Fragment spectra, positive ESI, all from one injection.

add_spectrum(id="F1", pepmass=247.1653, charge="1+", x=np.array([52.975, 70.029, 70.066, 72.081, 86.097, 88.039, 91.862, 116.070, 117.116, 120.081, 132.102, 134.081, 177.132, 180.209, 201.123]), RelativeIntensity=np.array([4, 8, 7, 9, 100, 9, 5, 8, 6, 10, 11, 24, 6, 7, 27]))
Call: Likely formula C11H22N2O4 ([M+H]+, ion C11H23N2O4+). (p = 0.97). Eluted at 0.8 min.
Assigned peaks: 70.029: C3H4NO+; 70.066: C4H8N+; 72.081: C4H10N+; 86.097: C5H12N+; 88.039: C3H6NO2+; 116.070: C5H10NO2+; 120.081: C8H10N+; 132.102: C6H14NO2+; 134.081: C5H12NO3+; 201.123: C9H17N2O3+ (C2H6O lost)
Possible structures for C11H22N2O4 [M+H]+ (probability): 0.08 CC(C)CC(N)C(=O)NC(C(=O)O)C(C)CO (in silico); 0.05 CCC(C)C(N)C(=O)NC(C(=O)O)C(C)CO (in silico); 0.87 not listed

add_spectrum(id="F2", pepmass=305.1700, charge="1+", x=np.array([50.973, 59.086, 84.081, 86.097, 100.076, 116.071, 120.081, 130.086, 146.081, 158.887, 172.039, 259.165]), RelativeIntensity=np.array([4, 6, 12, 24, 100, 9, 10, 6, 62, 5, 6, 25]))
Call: Likely formula C13H24N2O6 ([M+H]+, ion C13H25N2O6+). (p = 0.97). Eluted at 1.0 min.
Assigned peaks: 59.086: C4H11+; 84.081: C5H10N+; 86.097: C5H12N+; 100.076: C5H10NO+; 116.071: C5H10NO2+; 120.081: C8H10N+; 130.086: C6H12NO2+; 146.081: C6H12NO3+; 259.165: C12H23N2O4+ (CH2O2 lost)
Possible structures for C13H24N2O6 [M+H]+ (probability): 0.05 CCC(C)C(NC(=O)C(NC(C)C(=O)O)C(C)O)C(=O)O (in silico); 0.05 CCC(C)C(NC(=O)C(C)NC(C(=O)O)C(C)O)C(=O)O (in silico); 0.90 not listed

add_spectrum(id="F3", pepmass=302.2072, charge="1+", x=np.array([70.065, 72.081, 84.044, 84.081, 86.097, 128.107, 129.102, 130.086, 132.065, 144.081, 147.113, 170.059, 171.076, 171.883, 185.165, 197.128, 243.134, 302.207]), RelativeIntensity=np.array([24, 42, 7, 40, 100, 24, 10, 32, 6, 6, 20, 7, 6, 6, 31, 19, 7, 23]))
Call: Likely formula C14H27N3O4 ([M+H]+, ion C14H28N3O4+). (p = 0.97). Eluted at 0.7 min.
Assigned peaks: 70.065: C4H8N+; 72.081: C4H10N+; 84.044: C4H6NO+; 84.081: C5H10N+; 86.097: C5H12N+; 128.107: C7H14NO+; 129.102: C6H13N2O+; 130.086: C6H12NO2+; 132.065: C5H10NO3+; 144.081: C10H10N+; 147.113: C6H15N2O2+; 171.076: C7H11N2O3+; 185.165: C10H21N2O+; 197.128: C10H17N2O2+; 243.134: C11H19N2O4+ (C3H9N lost); 302.207: C14H28N3O4+ precursor

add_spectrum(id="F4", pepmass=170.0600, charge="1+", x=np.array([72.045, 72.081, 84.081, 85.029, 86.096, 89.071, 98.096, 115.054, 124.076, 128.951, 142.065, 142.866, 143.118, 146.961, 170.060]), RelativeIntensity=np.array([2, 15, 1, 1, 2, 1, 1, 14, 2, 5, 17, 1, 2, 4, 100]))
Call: The ion is C11H8NO+. Possibly formed in the source. (p = 1.00). Eluted at 0.9 min.
Assigned peaks: 115.054: C9H7+ (C2HNO lost); 142.065: C10H8N+ (CO lost); 170.060: C11H8NO+ precursor

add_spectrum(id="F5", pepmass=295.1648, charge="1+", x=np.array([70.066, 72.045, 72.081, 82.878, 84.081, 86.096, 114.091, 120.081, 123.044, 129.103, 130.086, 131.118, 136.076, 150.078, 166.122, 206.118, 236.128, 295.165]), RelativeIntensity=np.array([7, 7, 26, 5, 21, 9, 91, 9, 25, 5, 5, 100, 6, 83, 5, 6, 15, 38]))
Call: Likely formula C15H22N2O4 ([M+H]+, ion C15H23N2O4+). (p = 0.95). Eluted at 1.9 min.
Assigned peaks: 70.066: C4H8N+; 72.045: C3H6NO+; 72.081: C4H10N+; 84.081: C5H10N+; 86.096: C5H12N+; 114.091: C6H12NO+; 120.081: C8H10N+; 123.044: C7H7O2+; 129.103: C6H13N2O+; 130.086: C6H12NO2+; 131.118: C6H15N2O+; 136.076: C8H10NO+; 166.122: C10H16NO+; 206.118: C12H16NO2+ (C3H7NO2 lost); 236.128: C13H18NO3+ (C2H5NO lost); 295.165: C15H23N2O4+ precursor
Possible structures for C15H22N2O4 [M+H]+ (probability): 0.22 CC(=O)NCCCCNC(=O)CCc1ccc(O)c(O)c1 (in silico); 0.78 not listed

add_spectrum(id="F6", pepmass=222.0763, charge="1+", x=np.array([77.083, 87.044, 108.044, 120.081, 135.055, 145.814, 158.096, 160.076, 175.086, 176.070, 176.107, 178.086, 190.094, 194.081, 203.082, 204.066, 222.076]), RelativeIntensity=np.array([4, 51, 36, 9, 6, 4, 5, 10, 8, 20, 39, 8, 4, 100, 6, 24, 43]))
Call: The ion is C11H12NO4+. (p = 0.99). Eluted at 0.7 min.
Assigned peaks: 87.044: C4H7O2+; 108.044: C6H6NO+; 120.081: C8H10N+; 160.076: C10H10NO+ (CH2O3 lost); 176.070: C10H10NO2+ (CH2O2 lost); 178.086: C10H12NO2+ (CO2 lost); 194.081: C10H12NO3+ (CO lost); 204.066: C11H10NO3+ (H2O lost); 222.076: C11H12NO4+ precursor

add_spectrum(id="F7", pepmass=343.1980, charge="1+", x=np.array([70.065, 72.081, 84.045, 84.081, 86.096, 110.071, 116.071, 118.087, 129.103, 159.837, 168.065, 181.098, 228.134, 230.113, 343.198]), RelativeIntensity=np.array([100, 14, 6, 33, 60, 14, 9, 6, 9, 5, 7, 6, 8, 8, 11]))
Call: Likely formula C15H26N4O5 ([M+H]+, ion C15H27N4O5+). (p = 0.95). Eluted at 0.6 min.
Assigned peaks: 70.065: C4H8N+; 72.081: C4H10N+; 84.045: C4H6NO+; 84.081: C5H10N+; 86.096: C5H12N+; 110.071: C5H8N3+; 116.071: C5H10NO2+; 118.087: C5H12NO2+; 129.103: C6H13N2O+; 168.065: C8H10NO3+; 228.134: C10H18N3O3+; 230.113: C9H16N3O4+; 343.198: C15H27N4O5+ precursor
Possible structures for C15H26N4O5 [M+H]+ (probability): 0.05 Leu-Asn-Pro, CC(C)CC(N)C(=O)NC(CC(N)=O)C(=O)N1CCCC1C(=O)O; 0.04 Gln-Val-Pro, CC(C)C(NC(=O)C(N)CCC(N)=O)C(=O)N1CCCC1C(=O)O; 0.04 Asn-Ile-Pro, CCC(C)C(NC(=O)C(N)CC(N)=O)C(=O)N1CCCC1C(=O)O; 0.87 not listed

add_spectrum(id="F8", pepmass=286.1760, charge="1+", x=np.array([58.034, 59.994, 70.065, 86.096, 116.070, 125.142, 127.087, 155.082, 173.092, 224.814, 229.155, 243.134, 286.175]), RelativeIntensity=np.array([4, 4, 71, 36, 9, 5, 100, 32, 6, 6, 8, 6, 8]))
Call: Likely formula C13H23N3O4 ([M+H]+, ion C13H24N3O4+). (p = 0.97). Eluted at 1.0 min.
Assigned peaks: 70.065: C4H8N+; 86.096: C5H12N+; 116.070: C5H10NO2+; 127.087: C6H11N2O+; 155.082: C7H11N2O2+; 173.092: C7H13N2O3+; 229.155: C11H21N2O3+ (C2H3NO lost); 243.134: C11H19N2O4+ (C2H5N lost); 286.175: C13H24N3O4+ precursor
Possible structures for C13H23N3O4 [M+H]+ (probability): 0.15 Gly-Pro-Ile, CCC(C)C(NC(=O)C1CCCN1C(=O)CN)C(=O)O; 0.10 Gly-Pro-Leu, CC(C)CC(NC(=O)C1CCCN1C(=O)CN)C(=O)O; 0.75 not listed

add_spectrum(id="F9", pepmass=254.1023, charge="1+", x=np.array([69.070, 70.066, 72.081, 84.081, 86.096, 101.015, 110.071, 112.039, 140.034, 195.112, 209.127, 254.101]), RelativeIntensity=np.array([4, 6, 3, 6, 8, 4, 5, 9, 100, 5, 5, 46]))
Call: Likely formula C12H15NO5 ([M+H]+, ion C12H16NO5+). (p = 0.93). Eluted at 0.7 min.
Assigned peaks: 69.070: C5H9+; 70.066: C4H8N+; 84.081: C5H10N+; 86.096: C5H12N+; 112.039: C5H6NO2+; 140.034: C6H6NO3+; 254.101: C12H16NO5+ precursor

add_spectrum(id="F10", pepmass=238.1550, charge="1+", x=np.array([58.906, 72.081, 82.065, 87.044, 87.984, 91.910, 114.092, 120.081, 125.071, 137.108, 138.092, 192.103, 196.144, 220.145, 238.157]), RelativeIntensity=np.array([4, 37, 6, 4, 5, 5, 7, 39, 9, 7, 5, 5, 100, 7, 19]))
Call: Best ion formula, uncertain: C12H20N3O2+. (p = 0.70). Eluted at 1.0 min.
Assigned peaks: 72.081: C4H10N+; 82.065: C5H8N+; 87.044: C4H7O2+; 114.092: C6H12NO+; 120.081: C8H10N+; 125.071: C6H9N2O+; 137.108: C8H13N2+; 138.092: C8H12NO+; 196.144: C10H18N3O+ (C2H2O lost); 220.145: C12H18N3O+ (H2O lost); 238.157: C12H20N3O2+ precursor

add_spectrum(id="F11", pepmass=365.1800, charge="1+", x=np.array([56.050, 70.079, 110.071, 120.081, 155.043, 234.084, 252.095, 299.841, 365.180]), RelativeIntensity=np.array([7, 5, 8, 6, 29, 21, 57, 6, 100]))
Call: Likely formula C15H26N4O5 ([M+Na]+, ion C15H26N4NaO5+). (p = 0.95). Eluted at 0.9 min.
Assigned peaks: 56.050: C3H6N+; 110.071: C5H8N3+; 120.081: C8H10N+; 155.043: C4H8N2NaO3+; 234.084: C9H13N3NaO3+; 252.095: C9H15N3NaO4+; 365.180: C15H26N4NaO5+ precursor

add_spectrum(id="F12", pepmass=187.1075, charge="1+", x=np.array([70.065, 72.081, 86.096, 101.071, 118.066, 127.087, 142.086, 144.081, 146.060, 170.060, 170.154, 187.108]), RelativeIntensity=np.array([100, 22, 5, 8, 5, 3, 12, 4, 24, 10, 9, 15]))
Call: Likely formula C8H14N2O3 ([M+H]+, ion C8H15N2O3+). (p = 0.92). Eluted at 1.7 min.
Assigned peaks: 70.065: C4H8N+; 72.081: C4H10N+; 86.096: C5H12N+; 101.071: C4H9N2O+ (C4H6O2 lost); 142.086: C7H12NO2+ (CH3NO lost); 187.108: C8H15N2O3+ precursor
Possible structures for C8H14N2O3 [M+H]+ (probability): 0.48 H-pro-ala-oh, CC(NC(=O)C1CCCN1)C(=O)O; 0.52 not listed

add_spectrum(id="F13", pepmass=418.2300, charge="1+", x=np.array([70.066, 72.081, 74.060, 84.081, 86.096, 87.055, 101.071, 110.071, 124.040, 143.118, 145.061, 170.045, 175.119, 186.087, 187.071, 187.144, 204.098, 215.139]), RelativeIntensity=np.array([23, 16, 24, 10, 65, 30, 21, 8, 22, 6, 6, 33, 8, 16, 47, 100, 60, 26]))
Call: Likely formula C17H31N5O7 ([M+H]+, ion C17H32N5O7+). (p = 0.98). Eluted at 0.6 min.
Assigned peaks: 70.066: C4H8N+; 72.081: C4H10N+; 74.060: C3H8NO+; 84.081: C5H10N+; 86.096: C5H12N+; 87.055: C3H7N2O+; 101.071: C4H9N2O+; 110.071: C5H8N3+; 124.040: C6H6NO2+; 143.118: C7H15N2O+; 145.061: C5H9N2O3+; 170.045: C7H8NO4+; 175.119: C6H15N4O2+; 186.087: C7H12N3O3+; 187.071: C7H11N2O4+; 187.144: C9H19N2O2+; 204.098: C7H14N3O4+; 215.139: C10H19N2O3+
Possible structures for C17H31N5O7 [M+H]+ (probability): 0.10 CC(C)CC(NC(=O)C(N)C(C)O)C(=O)NC(CC(N)=O)C(=O)NC(C)C(=O)O (in silico); 0.04 CCC(C)C(NC(=O)C(N)C(C)O)C(=O)NC(CC(N)=O)C(=O)NC(C)C(=O)O (in silico); 0.86 not listed

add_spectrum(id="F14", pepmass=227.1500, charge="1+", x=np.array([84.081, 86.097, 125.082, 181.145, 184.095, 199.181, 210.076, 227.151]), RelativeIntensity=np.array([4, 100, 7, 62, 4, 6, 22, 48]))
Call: Likely formula C10H18N4O2 ([M+H]+, ion C10H19N4O2+). (p = 0.98). Eluted at 1.4 min.
Assigned peaks: 86.097: C5H12N+; 125.082: C5H9N4+; 181.145: C9H17N4+ (CH2O2 lost); 227.151: C10H19N4O2+ precursor
Possible structures for C10H18N4O2 [M+H]+ (probability): 0.32 CC(C)CC(NCc1cn(C)nn1)C(=O)O; 0.03 CC(C)CC(NCc1ncnn1C)C(=O)O; 0.65 not listed

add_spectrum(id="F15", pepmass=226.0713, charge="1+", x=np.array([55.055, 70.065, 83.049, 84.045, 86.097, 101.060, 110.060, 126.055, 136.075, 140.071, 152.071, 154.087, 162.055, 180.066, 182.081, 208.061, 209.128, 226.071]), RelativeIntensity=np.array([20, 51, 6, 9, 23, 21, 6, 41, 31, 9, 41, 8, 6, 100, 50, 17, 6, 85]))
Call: Likely formula C10H11NO5 ([M+H]+, ion C10H12NO5+). (p = 0.77). Eluted at 0.7 min.
Assigned peaks: 55.055: C4H7+; 70.065: C4H8N+; 83.049: C5H7O+; 84.045: C4H6NO+; 101.060: C5H9O2+; 110.060: C6H8NO+; 126.055: C6H8NO2+; 136.075: C8H10NO+ (C2H2O4 lost); 140.071: C7H10NO2+ (C3H2O3 lost); 152.071: C8H10NO2+ (C2H2O3 lost); 154.087: C8H12NO2+ (C2O3 lost); 162.055: C9H8NO2+ (CH2O2 + H2O lost); 180.066: C9H10NO3+ (CH2O2 lost); 182.081: C9H12NO3+ (CO2 lost); 208.061: C10H10NO4+ (H2O lost); 226.071: C10H12NO5+ precursor

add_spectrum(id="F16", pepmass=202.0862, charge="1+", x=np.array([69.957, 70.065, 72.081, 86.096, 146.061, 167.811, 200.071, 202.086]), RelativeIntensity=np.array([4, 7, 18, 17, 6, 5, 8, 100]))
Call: Precursor ion composition C12H12NO2+; no structure assigned. Eluted at 1.2 min.
Assigned peaks: 70.065: C4H8N+; 146.061: C9H8NO+ (C3H4O lost); 202.086: C12H12NO2+ precursor

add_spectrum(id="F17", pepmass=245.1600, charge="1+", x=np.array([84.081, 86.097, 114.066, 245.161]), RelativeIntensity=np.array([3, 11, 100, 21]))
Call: Likely formula C10H20N4O3 ([M+H]+, ion C10H21N4O3+). (p = 0.98). Eluted at 1.0 min.
Assigned peaks: 86.097: C5H12N+; 114.066: C4H8N3O+; 245.161: C10H21N4O3+ precursor
Possible structures for C10H20N4O3 [M+H]+ (probability): 0.11 CCC(C)C(NC(=O)CN(C)C(=N)N)C(=O)O; 0.10 CC(C)CC(NC(=O)CN(C)C(=N)N)C(=O)O; 0.79 not listed

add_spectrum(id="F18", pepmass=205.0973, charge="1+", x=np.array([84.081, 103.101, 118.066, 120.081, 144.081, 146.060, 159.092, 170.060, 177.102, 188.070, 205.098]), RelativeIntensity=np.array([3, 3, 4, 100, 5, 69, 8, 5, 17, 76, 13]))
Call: The ion is C11H13N2O2+. (p = 1.00). Eluted at 0.8 min.
Assigned peaks: 118.066: C8H8N+ (C3H5NO2 lost); 120.081: C8H10N+ (C3H3NO2 lost); 144.081: C10H10N+ (CH3NO2 lost); 146.060: C9H8NO+ (C2H5NO lost); 159.092: C10H11N2+ (CH2O2 lost); 170.060: C11H8NO+ (H2O + NH3 lost); 177.102: C10H13N2O+ (CO lost); 188.070: C11H10NO2+ (NH3 lost); 205.098: C11H13N2O2+ precursor
Possible structures for C11H12N2O2 [M+H]+ (probability): 0.25 O=C1CNC(=O)C(Cc2ccccc2)N1; 0.75 not listed

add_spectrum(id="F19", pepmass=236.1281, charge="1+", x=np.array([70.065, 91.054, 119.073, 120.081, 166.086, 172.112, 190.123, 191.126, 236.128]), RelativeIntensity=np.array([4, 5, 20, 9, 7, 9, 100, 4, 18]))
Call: Likely formula C13H17NO3 ([M+H]+, ion C13H18NO3+). (p = 0.99). Eluted at 1.0 min.
Assigned peaks: 70.065: C4H8N+; 91.054: C7H7+; 119.073: C8H9N+•; 120.081: C8H10N+; 166.086: C9H12NO2+ (C4H6O lost); 172.112: C12H14N+ (CH2O2 + H2O lost); 190.123: C12H16NO+ (CH2O2 lost); 236.128: C13H18NO3+ precursor
Possible structures for C13H17NO3 [M+H]+ (probability): 0.19 CC(=O)C(C)NC(Cc1ccccc1)C(=O)O (in silico); 0.81 not listed

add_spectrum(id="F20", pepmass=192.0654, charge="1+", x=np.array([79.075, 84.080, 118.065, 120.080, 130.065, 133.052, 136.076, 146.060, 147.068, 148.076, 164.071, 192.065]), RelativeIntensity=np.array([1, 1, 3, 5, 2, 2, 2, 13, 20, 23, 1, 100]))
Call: Likely formula C10H9NO3 ([M+H]+, ion C10H10NO3+). (p = 0.96). Eluted at 0.8 min.
Assigned peaks: 118.065: C8H8N+ (C2H2O3 lost); 120.080: C8H10N+ (C2O3 lost); 130.065: C9H8N+ (CH2O3 lost); 136.076: C8H10NO+ (C2O2 lost); 146.060: C9H8NO+ (CH2O2 lost); 147.068: C9H9NO+•; 148.076: C9H10NO+ (CO2 lost); 164.071: C9H10NO2+ (CO lost); 192.065: C10H10NO3+ precursor

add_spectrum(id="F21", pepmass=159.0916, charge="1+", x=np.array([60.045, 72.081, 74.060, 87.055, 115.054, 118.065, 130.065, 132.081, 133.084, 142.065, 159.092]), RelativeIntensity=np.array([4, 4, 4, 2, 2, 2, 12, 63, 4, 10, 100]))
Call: The ion is C10H11N2+. (p = 0.99). Eluted at 0.9 min.
Assigned peaks: 130.065: C9H8N+ (CH3N lost); 132.081: C9H10N+ (HCN lost); 142.065: C10H8N+ (NH3 lost); 159.092: C10H11N2+ precursor

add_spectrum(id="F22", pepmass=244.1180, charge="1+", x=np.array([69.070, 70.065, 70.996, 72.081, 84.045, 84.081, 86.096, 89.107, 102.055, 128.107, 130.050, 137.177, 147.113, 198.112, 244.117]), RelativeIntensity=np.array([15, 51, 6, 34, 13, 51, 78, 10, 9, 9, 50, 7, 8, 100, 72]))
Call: The ion is C11H18NO5+. (p = 1.00). Eluted at 0.9 min.
Assigned peaks: 69.070: C5H9+; 70.065: C4H8N+; 72.081: C4H10N+; 84.045: C4H6NO+; 84.081: C5H10N+; 86.096: C5H12N+; 102.055: C4H8NO2+; 128.107: C7H14NO+; 130.050: C5H8NO3+; 198.112: C10H16NO3+ (CH2O2 lost); 244.117: C11H18NO5+ precursor

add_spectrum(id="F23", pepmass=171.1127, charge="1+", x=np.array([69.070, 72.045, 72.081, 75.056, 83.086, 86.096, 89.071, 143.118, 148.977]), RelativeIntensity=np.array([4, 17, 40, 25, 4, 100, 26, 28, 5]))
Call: The ion is C8H15N2O2+. Likely class: Carboxylic acids and derivatives. (p = 1.00). Eluted at 1.9 min.
Assigned peaks: 69.070: C5H9+; 72.045: C3H6NO+ (C5H9NO lost); 72.081: C4H10N+ (C4H5NO2 lost); 75.056: C2H7N2O+ (C6H8O lost); 86.096: C5H12N+ (C3H3NO2 lost); 89.071: C3H9N2O+ (C5H6O lost); 143.118: C7H15N2O+ (CO lost)

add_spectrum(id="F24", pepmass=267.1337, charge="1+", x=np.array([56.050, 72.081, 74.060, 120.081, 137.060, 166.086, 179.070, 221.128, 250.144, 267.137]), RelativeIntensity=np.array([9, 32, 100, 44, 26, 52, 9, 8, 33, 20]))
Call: [M+H]+ of C13H18N2O4. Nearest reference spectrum H-Thr-Phe-OH, c1ccc(CC(NC(=O)C(N)C(C)O)C(=O)O)cc1; the fit is partial, so an isomer is as likely. Eluted at 0.9 min.
Assigned peaks: 56.050: C3H6N+; 72.081: C4H10N+; 74.060: C3H8NO+; 120.081: C8H10N+; 137.060: C8H9O2+; 166.086: C9H12NO2+; 221.128: C12H17N2O2+ (CH2O2 lost); 267.137: C13H19N2O4+ precursor

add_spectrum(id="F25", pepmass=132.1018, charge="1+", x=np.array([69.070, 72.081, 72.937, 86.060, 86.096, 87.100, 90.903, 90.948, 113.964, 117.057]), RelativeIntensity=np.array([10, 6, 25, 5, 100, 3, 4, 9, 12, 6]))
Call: Likely formula C6H13NO2 ([M+H]+, ion C6H14NO2+). (p = 0.97). Eluted at 0.9 min.
Assigned peaks: 69.070: C5H9+ (CH5NO2 lost); 72.081: C4H10N+ (C2H4O2 lost); 86.060: C4H8NO+ (C2H6O lost); 86.096: C5H12N+ (CH2O2 lost)
Possible structures for C6H13NO2 [M+H]+ (probability): 0.16 Leucine, CC(C)CC(N)C(=O)O; 0.12 Isoleucine, CCC(C)C(N)C(=O)O; 0.05 Norleucine, CCCCC(N)C(=O)O; 0.67 not listed

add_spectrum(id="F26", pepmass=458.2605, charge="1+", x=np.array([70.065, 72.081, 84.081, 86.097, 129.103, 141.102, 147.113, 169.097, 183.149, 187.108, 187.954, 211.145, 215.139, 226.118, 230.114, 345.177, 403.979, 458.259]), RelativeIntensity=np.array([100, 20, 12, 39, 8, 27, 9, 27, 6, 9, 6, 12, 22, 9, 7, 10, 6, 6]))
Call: Likely formula C20H35N5O7 ([M+H]+, ion C20H36N5O7+). (p = 0.96). Eluted at 0.6 min.
Assigned peaks: 70.065: C4H8N+; 72.081: C4H10N+; 84.081: C5H10N+; 86.097: C5H12N+; 129.103: C6H13N2O+; 141.102: C7H13N2O+; 147.113: C6H15N2O2+; 169.097: C8H13N2O2+; 183.149: C10H19N2O+; 187.108: C8H15N2O3+; 211.145: C11H19N2O2+; 215.139: C10H19N2O3+; 230.114: C9H16N3O4+; 345.177: C14H25N4O6+; 458.259: C20H36N5O7+ precursor

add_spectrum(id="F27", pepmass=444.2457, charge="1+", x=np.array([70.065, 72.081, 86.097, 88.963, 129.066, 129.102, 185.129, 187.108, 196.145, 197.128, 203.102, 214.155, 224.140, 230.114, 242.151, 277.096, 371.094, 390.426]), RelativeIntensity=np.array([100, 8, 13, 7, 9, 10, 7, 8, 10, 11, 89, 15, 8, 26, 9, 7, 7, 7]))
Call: Likely formula C19H33N5O7 ([M+H]+, ion C19H34N5O7+). (p = 0.94). Eluted at 0.7 min.
Assigned peaks: 70.065: C4H8N+; 72.081: C4H10N+; 86.097: C5H12N+; 129.066: C5H9N2O2+; 129.102: C6H13N2O+; 185.129: C9H17N2O2+; 187.108: C8H15N2O3+; 196.145: C10H18N3O+; 197.128: C10H17N2O2+; 203.102: C8H15N2O4+; 214.155: C10H20N3O2+; 224.140: C11H18N3O2+; 230.114: C9H16N3O4+

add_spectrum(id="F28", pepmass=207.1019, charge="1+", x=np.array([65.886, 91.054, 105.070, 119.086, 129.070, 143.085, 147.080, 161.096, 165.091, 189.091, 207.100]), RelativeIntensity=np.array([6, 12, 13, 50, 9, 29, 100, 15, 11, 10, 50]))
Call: The ion is C12H15O3+. (p = 1.00). Eluted at 1.2 min.
Assigned peaks: 91.054: C7H7+; 105.070: C8H9+; 119.086: C9H11+ (C3H4O3 lost); 129.070: C10H9+ (C2H6O3 lost); 143.085: C11H11+ (CH2O2 + H2O lost); 147.080: C10H11O+ (C2H4O2 lost); 161.096: C11H13O+ (CH2O2 lost); 165.091: C10H13O2+ (C2H2O lost); 189.091: C12H13O2+ (H2O lost); 207.100: C12H15O3+ precursor

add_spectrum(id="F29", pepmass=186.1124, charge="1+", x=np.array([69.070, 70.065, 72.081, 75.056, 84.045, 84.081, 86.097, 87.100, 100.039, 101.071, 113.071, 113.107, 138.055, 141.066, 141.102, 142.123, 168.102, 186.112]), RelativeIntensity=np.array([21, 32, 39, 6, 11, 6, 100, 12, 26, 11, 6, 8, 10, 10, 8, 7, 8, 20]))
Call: The ion is C9H16NO3+. (p = 1.00). Eluted at 0.6 min.
Assigned peaks: 69.070: C5H9+; 70.065: C4H8N+; 72.081: C4H10N+; 84.045: C4H6NO+; 84.081: C5H10N+; 86.097: C5H12N+; 100.039: C4H6NO2+ (C5H10O lost); 138.055: C7H8NO2+ (C2H8O lost); 142.123: C8H16NO+ (CO2 lost); 168.102: C9H14NO2+ (H2O lost); 186.112: C9H16NO3+ precursor

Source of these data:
Source: Mus musculus
Acquired on: Q Exactive
Run details: strain: C57BL/6N; method: C18 reverse phase, positive mode, Q Exactive; time: day 48; material: feces; treatment: heat-killed Mycobacterium vaccae immunization (vs vehicle); latitude and longitude as deposited: 40.10 N, 107.25 W; setting: chronic disruption of rhythms; social defeat: SD
Dataset: ONR Primary - Stool
Repository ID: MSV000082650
